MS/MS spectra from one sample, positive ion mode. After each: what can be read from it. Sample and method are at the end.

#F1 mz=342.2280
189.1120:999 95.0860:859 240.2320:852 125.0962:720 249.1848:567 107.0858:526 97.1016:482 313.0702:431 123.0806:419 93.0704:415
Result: Best ion formula, uncertain: C18H32NO5+. RT = 4.1 min.
Peak assignments: 249.1848: C16H25O2+ (loss of C2H7NO3); 240.2320: C15H30NO+; 189.1120: C9H17O4+; 107.0858: C8H11+; 97.1016: C7H13+; 95.0860: C7H11+; 93.0704: C7H9+

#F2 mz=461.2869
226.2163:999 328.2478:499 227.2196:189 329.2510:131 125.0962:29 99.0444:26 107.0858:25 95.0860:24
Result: Not annotated. RT = 4.2 min

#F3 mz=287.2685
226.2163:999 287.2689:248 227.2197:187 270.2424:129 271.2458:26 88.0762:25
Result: C16H35N2O2+; most likely C16H34N2O2 as [M+H]+. No structure assigned. RT = 4.3 min.
Peak assignments: 287.2689: C16H35N2O2+ (precursor); 270.2424: C16H32NO2+ (loss of NH3); 226.2163: C14H28NO+ (loss of C2H7NO)
Structure candidates for C16H34N2O2 [M+H]+, most likely first: N-[2-(2-hydroxyethylamino)ethyl]dodecanamide, CCCCCCCCCCCC(=O)NCCNCCO: 0.47; N-(2-aminoethyl)-N-(2-hydroxyethyl)dodecanamide, CCCCCCCCCCCC(=O)N(CCN)CCO: 0.05; none of these: 0.48

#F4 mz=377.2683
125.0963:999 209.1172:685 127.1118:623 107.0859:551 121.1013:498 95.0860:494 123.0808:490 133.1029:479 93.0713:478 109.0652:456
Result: Level 4: C23H37O4+. RT = 4.3 min.
Peak assignments: 209.1172: C12H17O3+; 127.1118: C8H15O+; 121.1013: C9H13+; 109.0652: C7H9O+; 107.0859: C8H11+; 95.0860: C7H11+

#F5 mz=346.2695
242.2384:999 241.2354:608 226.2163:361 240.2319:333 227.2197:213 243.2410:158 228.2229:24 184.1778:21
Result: No annotation. RT = 4.3 min

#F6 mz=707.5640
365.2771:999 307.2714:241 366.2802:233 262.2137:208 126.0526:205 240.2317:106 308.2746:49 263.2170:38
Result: Composition C38H76N4NaO6+; not identified further. Class: Carboxylic acids and derivatives. RT = 4.3 min.
Peak assignments: 240.2317: C15H30NO+; 126.0526: C4H9NNaO2+

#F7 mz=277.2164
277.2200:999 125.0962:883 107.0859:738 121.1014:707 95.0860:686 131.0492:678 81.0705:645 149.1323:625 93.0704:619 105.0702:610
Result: Composition C18H29O2+; not identified further. Class: Prenol lipids. RT = 4.4 min.
Peak assignments: 149.1323: C11H17+; 131.0492: C9H7O+; 121.1014: C9H13+; 107.0859: C8H11+; 105.0702: C8H9+; 95.0860: C7H11+; 93.0704: C7H9+; 81.0705: C6H9+

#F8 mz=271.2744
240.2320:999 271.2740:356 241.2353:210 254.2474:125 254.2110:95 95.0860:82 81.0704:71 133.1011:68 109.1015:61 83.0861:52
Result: C16H35N2O+; most likely C16H34N2O as [M+H]+. No structure assigned. RT = 4.4 min.
Peak assignments: 271.2740: C16H35N2O+ (precursor); 254.2474: C16H32NO+ (loss of NH3); 240.2320: C15H30NO+ (loss of CH5N); 133.1011: C10H13+; 109.1015: C8H13+; 95.0860: C7H11+; 83.0861: C6H11+; 81.0704: C6H9+
Structure candidates for C16H34N2O [M+H]+, most likely first: N-[3-(methylamino)propyl]dodecanamide, CCCCCCCCCCCC(=O)NCCCNC: 0.25; none of these: 0.75

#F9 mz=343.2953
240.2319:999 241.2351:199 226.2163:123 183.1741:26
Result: Composition C19H39N2O3+; not identified further. Class: Carboxylic acids and derivatives. RT = 4.5 min.
Peak assignments: 240.2319: C15H30NO+; 226.2163: C14H28NO+

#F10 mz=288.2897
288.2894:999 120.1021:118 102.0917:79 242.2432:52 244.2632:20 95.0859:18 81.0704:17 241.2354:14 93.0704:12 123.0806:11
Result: Composition C17H38NO2+; not identified further. RT = 4.5 min.
Peak assignments: 288.2894: C17H38NO2+ (precursor); 244.2632: C15H34NO+ (loss of C2H4O); 120.1021: C5H14NO2+; 102.0917: C5H12NO+; 95.0859: C7H11+; 93.0704: C7H9+; 81.0704: C6H9+
Structure candidates, most likely first: dodecyl-bis(2-hydroxyethyl)-methylazanium, CCCCCCCCCCCC[N+](C)(CCO)CCO as [M]+: 0.38; Methyl hexadecanoate, CCCCCCCCCCCCCCCC(=O)OC as [M+NH4]+: 0.04; none of these: 0.58

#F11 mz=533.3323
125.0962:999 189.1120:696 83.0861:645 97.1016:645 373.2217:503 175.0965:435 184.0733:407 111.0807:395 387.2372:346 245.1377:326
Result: Level 4: C27H48O10 | [M+H]+. RT = 4.5 min.
Peak assignments: 387.2372: C20H35O7+; 373.2217: C19H33O7+; 245.1377: C12H21O5+; 189.1120: C9H17O4+; 184.0733: C9H12O4+•; 175.0965: C8H15O4+; 111.0807: C7H11O+; 97.1016: C7H13+; 83.0861: C6H11+

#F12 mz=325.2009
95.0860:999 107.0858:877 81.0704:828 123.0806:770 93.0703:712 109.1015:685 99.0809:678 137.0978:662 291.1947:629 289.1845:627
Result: C18H29O5+; most likely C18H28O5 as [M+H]+. No structure assigned. RT = 4.5 min.
Peak assignments: 109.1015: C8H13+; 107.0858: C8H11+; 99.0809: C6H11O+; 95.0860: C7H11+; 93.0703: C7H9+; 81.0704: C6H9+
Structure candidates for C18H28O5 [M+H]+, most likely first: Hymeglusin, CC(=CC(=O)O)C=C(C)CC(C)CCCCC1OC(=O)C1CO: 0.09; CC12CC3OCCCC3OC1CC1OC3CCCOC3CC1O2: 0.05; none of these: 0.86

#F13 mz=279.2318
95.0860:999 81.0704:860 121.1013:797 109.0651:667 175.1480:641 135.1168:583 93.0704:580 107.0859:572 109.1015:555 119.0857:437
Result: Composition C18H31O2+; not identified further. RT = 4.6 min.
Peak assignments: 175.1480: C13H19+; 135.1168: C10H15+; 121.1013: C9H13+; 119.0857: C9H11+; 109.1015: C8H13+; 109.0651: C7H9O+; 107.0859: C8H11+; 95.0860: C7H11+; 93.0704: C7H9+; 81.0704: C6H9+

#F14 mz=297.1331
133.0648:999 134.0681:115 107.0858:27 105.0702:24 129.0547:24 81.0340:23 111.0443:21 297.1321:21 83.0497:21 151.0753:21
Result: C15H21O6+; most likely C15H20O6 as [M+H]+. No structure assigned. RT = 4.7 min.
Peak assignments: 297.1321: C15H21O6+ (precursor); 133.0648: C9H9O+

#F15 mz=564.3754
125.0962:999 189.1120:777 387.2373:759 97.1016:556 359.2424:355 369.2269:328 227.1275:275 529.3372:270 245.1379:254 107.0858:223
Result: C28H54NO10+; most likely C28H50O10 as [M+NH4]+. No structure assigned. RT = 4.7 min.
Peak assignments: 529.3372: C28H49O9+ (loss of H2O + NH3); 387.2373: C20H35O7+; 359.2424: C19H35O6+; 245.1379: C12H21O5+; 227.1275: C12H19O4+; 189.1120: C9H17O4+; 107.0858: C8H11+; 97.1016: C7H13+

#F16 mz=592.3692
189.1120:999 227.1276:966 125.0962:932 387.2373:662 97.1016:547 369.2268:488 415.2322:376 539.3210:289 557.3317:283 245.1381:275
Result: C29H54NO11+; most likely C29H50O11 as [M+NH4]+. No structure assigned. RT = 4.8 min.
Peak assignments: 557.3317: C29H49O10+ (loss of H2O + NH3); 539.3210: C29H47O9+ (loss of 2 H2O + NH3); 415.2322: C21H35O8+; 387.2373: C20H35O7+; 369.2268: C20H33O6+; 245.1381: C12H21O5+; 227.1276: C12H19O4+; 189.1120: C9H17O4+; 97.1016: C7H13+

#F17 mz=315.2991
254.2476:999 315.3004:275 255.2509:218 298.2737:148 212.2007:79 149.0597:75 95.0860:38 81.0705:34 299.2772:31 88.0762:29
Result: C18H39N2O2+; most likely C18H38N2O2 as [M+H]+. No structure assigned. RT = 4.9 min.
Peak assignments: 315.3004: C18H39N2O2+ (precursor); 298.2737: C18H36NO2+ (loss of NH3); 254.2476: C16H32NO+ (loss of C2H7NO); 212.2007: C13H26NO+

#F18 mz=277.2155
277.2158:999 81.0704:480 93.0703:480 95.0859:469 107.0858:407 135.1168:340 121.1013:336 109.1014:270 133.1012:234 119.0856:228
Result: Composition C18H29O2+; not identified further. RT = 4.9 min.
Peak assignments: 277.2158: C18H29O2+ (precursor); 135.1168: C10H15+; 133.1012: C10H13+; 121.1013: C9H13+; 119.0856: C9H11+; 109.1014: C8H13+; 107.0858: C8H11+; 95.0859: C7H11+; 93.0703: C7H9+; 81.0704: C6H9+

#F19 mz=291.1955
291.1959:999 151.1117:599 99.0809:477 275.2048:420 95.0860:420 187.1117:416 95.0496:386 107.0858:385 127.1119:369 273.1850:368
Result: Composition C18H27O3+; not identified further. RT = 5.0 min.
Peak assignments: 291.1959: C18H27O3+ (precursor); 273.1850: C18H25O2+ (loss of H2O); 187.1117: C13H15O+; 151.1117: C10H15O+; 127.1119: C8H15O+; 107.0858: C8H11+; 99.0809: C6H11O+; 95.0860: C7H11+; 95.0496: C6H7O+

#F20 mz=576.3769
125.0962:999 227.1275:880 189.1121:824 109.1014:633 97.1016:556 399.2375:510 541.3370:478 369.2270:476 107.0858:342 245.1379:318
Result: Composition C29H54NO10+; not identified further. RT = 5.0 min.
Peak assignments: 541.3370: C29H49O9+ (loss of H2O + NH3); 399.2375: C21H35O7+; 369.2270: C20H33O6+; 245.1379: C12H21O5+; 227.1275: C12H19O4+; 189.1121: C9H17O4+; 109.1014: C8H13+; 107.0858: C8H11+; 97.1016: C7H13+

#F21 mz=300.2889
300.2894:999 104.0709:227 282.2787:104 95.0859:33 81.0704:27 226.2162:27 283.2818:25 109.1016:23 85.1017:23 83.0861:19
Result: Composition C18H38NO2+; not identified further. RT = 5.1 min.
Peak assignments: 300.2894: C18H38NO2+ (precursor); 282.2787: C18H36NO+ (loss of H2O); 226.2162: C14H28NO+ (loss of C4H10O); 109.1016: C8H13+; 104.0709: C4H10NO2+; 95.0859: C7H11+; 85.1017: C6H13+; 83.0861: C6H11+; 81.0704: C6H9+

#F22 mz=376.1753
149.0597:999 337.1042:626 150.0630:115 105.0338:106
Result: C20H22O6, seen as [M+NH4]+; assigned to Triethylene glycol dibenzoate, O=C(OCCOCCOCCOC(=O)c1ccccc1)c1ccccc1. Class: Benzene and substituted derivatives. RT = 5.1 min.
Peak assignments: 149.0597: C9H9O2+ (piece *CCOC(=O)c1ccccc1); 105.0338: C7H5O+ benzoyl
Structure candidates for C20H22O6 [M+NH4]+, most likely first: Triethylene glycol dibenzoate, O=C(OCCOCCOCCOC(=O)c1ccccc1)c1ccccc1: 0.90; none of these: 0.10

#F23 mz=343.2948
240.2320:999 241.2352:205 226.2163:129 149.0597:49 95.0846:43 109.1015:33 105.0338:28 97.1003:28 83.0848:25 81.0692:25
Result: Composition C19H39N2O3+; not identified further. Class: Carboxylic acids and derivatives. RT = 5.1 min.
Peak assignments: 240.2320: C15H30NO+; 226.2163: C14H28NO+; 149.0597: C9H9O2+; 95.0846: C7H11+

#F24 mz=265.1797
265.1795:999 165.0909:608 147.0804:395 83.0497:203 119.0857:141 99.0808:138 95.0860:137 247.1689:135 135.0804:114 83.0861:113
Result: Composition C16H25O3+; not identified further. RT = 5.1 min.
Peak assignments: 265.1795: C16H25O3+ (precursor); 247.1689: C16H23O2+ (loss of H2O); 165.0909: C10H13O2+; 147.0804: C10H11O+; 135.0804: C9H11O+; 119.0857: C9H11+; 99.0808: C6H11O+; 95.0860: C7H11+; 83.0861: C6H11+; 83.0497: C5H7O+

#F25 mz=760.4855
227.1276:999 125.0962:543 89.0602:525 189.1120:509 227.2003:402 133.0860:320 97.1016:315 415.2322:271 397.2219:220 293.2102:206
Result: C39H70NO13+; most likely C39H66O13 as [M+NH4]+. No structure assigned. RT = 5.2 min.
Peak assignments: 415.2322: C21H35O8+; 397.2219: C21H33O7+; 293.2102: C18H29O3+; 227.2003: C14H27O2+; 227.1276: C12H19O4+; 189.1120: C9H17O4+; 133.0860: C6H13O3+; 97.1016: C7H13+; 89.0602: C4H9O2+

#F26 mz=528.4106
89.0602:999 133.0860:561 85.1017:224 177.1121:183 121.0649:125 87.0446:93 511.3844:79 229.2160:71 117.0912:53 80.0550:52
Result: C26H58NO9+; most likely C26H54O9 as [M+NH4]+. No structure assigned. Class: Organooxygen compounds. RT = 5.2 min.
Peak assignments: 511.3844: C26H55O9+ (loss of NH3); 229.2160: C14H29O2+; 177.1121: C8H17O4+; 133.0860: C6H13O3+; 121.0649: C8H9O+; 117.0912: C6H13O2+; 89.0602: C4H9O2+; 87.0446: C4H7O2+; 85.1017: C6H13+
Structure candidates for C26H54O9 [M+NH4]+, most likely first: CCCCCCCCCCOCCOCCOCCOCCOCCOCCOCCOCCO: 0.46; CC(C)CCCCCCCOCCOCCOCCOCCOCCOCCOCCOCCO: 0.05; none of these: 0.49

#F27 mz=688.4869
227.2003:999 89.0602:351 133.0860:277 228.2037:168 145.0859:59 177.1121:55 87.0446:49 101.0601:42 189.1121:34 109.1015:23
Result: C33H70NO13+; most likely C33H66O13 as [M+NH4]+. No structure assigned. RT = 5.2 min.
Peak assignments: 227.2003: C14H27O2+; 177.1121: C8H17O4+; 145.0859: C7H13O3+; 133.0860: C6H13O3+; 101.0601: C5H9O2+; 89.0602: C4H9O2+; 87.0446: C4H7O2+
Structure candidates for C33H66O13 [M+NH4]+, most likely first: CCCCCCCCCCCC(=O)OCCOCCOCCOCCOCCOCC(O)COCCOCCOCCOCCO (in silico): 0.09; CCCCCCCCCCCC(=O)OCCOCCOCCOCCOCCOCCOCCOCCOCCOCC(O)CO (in silico): 0.05; none of these: 0.86

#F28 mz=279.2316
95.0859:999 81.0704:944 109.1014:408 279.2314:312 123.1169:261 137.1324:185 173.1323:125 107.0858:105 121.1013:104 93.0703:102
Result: C18H30O2, seen as [M+H]+: FA 18:3. Class: fatty acid. RT = 5.2 min.
Peak assignments: 279.2314: C18H31O2+ (precursor); 137.1324: C10H17+; 123.1169: C9H15+; 121.1013: C9H13+; 109.1014: C8H13+; 107.0858: C8H11+; 95.0859: C7H11+; 93.0703: C7H9+; 81.0704: C6H9+

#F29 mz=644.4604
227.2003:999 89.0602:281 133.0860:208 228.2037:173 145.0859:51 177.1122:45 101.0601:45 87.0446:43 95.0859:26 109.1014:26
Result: C31H66NO12+; most likely C31H62O12 as [M+NH4]+. No structure assigned. RT = 5.3 min.
Peak assignments: 227.2003: C14H27O2+; 177.1122: C8H17O4+; 145.0859: C7H13O3+; 133.0860: C6H13O3+; 101.0601: C5H9O2+; 89.0602: C4H9O2+; 87.0446: C4H7O2+
Structure candidates for C31H62O12 [M+NH4]+, most likely first: CCCCCCCCCCCC(=O)OCCOCCOCCOCCOCCOCCOCCOCCOCC(O)CO: 0.21; CCCCCCCCCCCC(=O)OCCOCCOCCOCCOCC(O)COCCOCCOCCOCCO (in silico): 0.06; CCCCCCCCCCCC(=O)OCCOCC(O)COCCOCCOCCOCCOCCOCCOCCO (in silico): 0.05; none of these: 0.68

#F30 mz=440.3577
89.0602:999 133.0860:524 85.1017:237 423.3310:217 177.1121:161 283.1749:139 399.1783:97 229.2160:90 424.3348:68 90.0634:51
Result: C22H50NO7+; most likely C22H46O7 as [M+NH4]+. No structure assigned. Class: Organooxygen compounds. RT = 5.3 min.
Peak assignments: 423.3310: C22H47O7+ (loss of NH3); 283.1749: C12H27O7+; 229.2160: C14H29O2+; 177.1121: C8H17O4+; 133.0860: C6H13O3+; 89.0602: C4H9O2+; 85.1017: C6H13+
Structure candidates for C22H46O7 [M+NH4]+, most likely first: CCCCCCCCCCOCCOCCOCCOCCOCCOCCO: 0.45; CC(C)CCCCCCCOCCOCCOCCOCCOCCOCCO: 0.06; none of these: 0.49

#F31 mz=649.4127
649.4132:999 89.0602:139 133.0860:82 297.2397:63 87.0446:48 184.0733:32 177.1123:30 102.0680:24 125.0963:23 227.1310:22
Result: C31H62NaO12+; most likely C31H62O12 as [M+Na]+. No structure assigned. Another ion of the same compound would help confirm this. RT = 5.3 min.
Peak assignments: 649.4132: C31H62NaO12+ (precursor); 297.2397: C16H34NaO3+; 184.0733: C9H12O4+•; 177.1123: C8H17O4+; 133.0860: C6H13O3+; 89.0602: C4H9O2+; 87.0446: C4H7O2+

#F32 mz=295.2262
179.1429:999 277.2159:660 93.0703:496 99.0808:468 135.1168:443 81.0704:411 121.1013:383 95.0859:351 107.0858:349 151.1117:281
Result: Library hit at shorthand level: FA 18:3;O | C18H30O3 | [M+H]+. Only the carbons, unsaturation and extra oxygens of the chain are known. Class: fatty acid. RT = 5.3 min.
Peak assignments: 277.2159: C18H29O2+ (loss of H2O); 179.1429: C12H19O+; 151.1117: C10H15O+; 135.1168: C10H15+; 121.1013: C9H13+; 107.0858: C8H11+; 99.0808: C6H11O+; 95.0859: C7H11+; 93.0703: C7H9+; 81.0704: C6H9+

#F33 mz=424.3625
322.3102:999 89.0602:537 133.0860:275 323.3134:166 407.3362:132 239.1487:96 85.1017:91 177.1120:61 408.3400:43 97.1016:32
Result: Composition C22H50NO6+; not identified further. Class: Organooxygen compounds. RT = 5.3 min.
Peak assignments: 407.3362: C22H47O6+ (loss of NH3); 322.3102: C21H40NO+; 239.1487: C10H23O6+; 85.1017: C6H13+

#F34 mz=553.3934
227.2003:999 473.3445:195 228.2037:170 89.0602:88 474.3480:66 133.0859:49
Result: C28H57O10+; most likely C28H56O10 as [M+H]+. No structure assigned. RT = 5.4 min.
Peak assignments: 227.2003: C14H27O2+; 133.0859: C6H13O3+; 89.0602: C4H9O2+
Structure candidates for C28H56O10 [M+H]+, most likely first: CCCCCCCCCCCC(=O)OCCOCCOCCOCCOCCOCCOCCOCCO: 0.46; none of these: 0.54

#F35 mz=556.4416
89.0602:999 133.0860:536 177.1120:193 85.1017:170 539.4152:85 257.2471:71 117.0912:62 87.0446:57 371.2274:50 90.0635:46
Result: Composition C28H62NO9+; not identified further. Class: Organooxygen compounds. RT = 5.4 min.
Peak assignments: 539.4152: C28H59O9+ (loss of NH3); 371.2274: C16H35O9+; 257.2471: C16H33O2+; 177.1120: C8H17O4+; 133.0860: C6H13O3+; 117.0912: C6H13O2+; 89.0602: C4H9O2+; 87.0446: C4H7O2+; 85.1017: C6H13+

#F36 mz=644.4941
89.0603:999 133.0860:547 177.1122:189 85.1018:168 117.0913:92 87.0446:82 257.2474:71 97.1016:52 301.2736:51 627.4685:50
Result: Composition C32H70NO11+; not identified further. Class: Organooxygen compounds. RT = 5.5 min.
Peak assignments: 627.4685: C32H67O11+ (loss of NH3); 301.2736: C18H37O3+; 257.2474: C16H33O2+; 177.1122: C8H17O4+; 133.0860: C6H13O3+; 117.0913: C6H13O2+; 97.1016: C7H13+; 89.0603: C4H9O2+; 87.0446: C4H7O2+; 85.1018: C6H13+

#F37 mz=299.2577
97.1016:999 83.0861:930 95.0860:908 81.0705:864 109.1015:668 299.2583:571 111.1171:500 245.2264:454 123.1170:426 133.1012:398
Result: Composition C18H35O3+; not identified further. RT = 5.5 min.
Peak assignments: 299.2583: C18H35O3+ (precursor); 245.2264: C18H29+ (loss of 3 H2O); 133.1012: C10H13+; 123.1170: C9H15+; 111.1171: C8H15+; 109.1015: C8H13+; 97.1016: C7H13+; 95.0860: C7H11+; 83.0861: C6H11+; 81.0705: C6H9+

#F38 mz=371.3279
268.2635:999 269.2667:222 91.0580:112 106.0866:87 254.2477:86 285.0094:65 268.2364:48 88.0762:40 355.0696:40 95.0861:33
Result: Composition C21H43N2O3+; not identified further. RT = 5.6 min.
Peak assignments: 268.2635: C17H34NO+; 254.2477: C16H32NO+; 106.0866: C4H12NO2+; 88.0762: C4H10NO+

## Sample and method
Sample origin: Homo sapiens
Acquired on: Q Exactive
Material: skin swab
Title: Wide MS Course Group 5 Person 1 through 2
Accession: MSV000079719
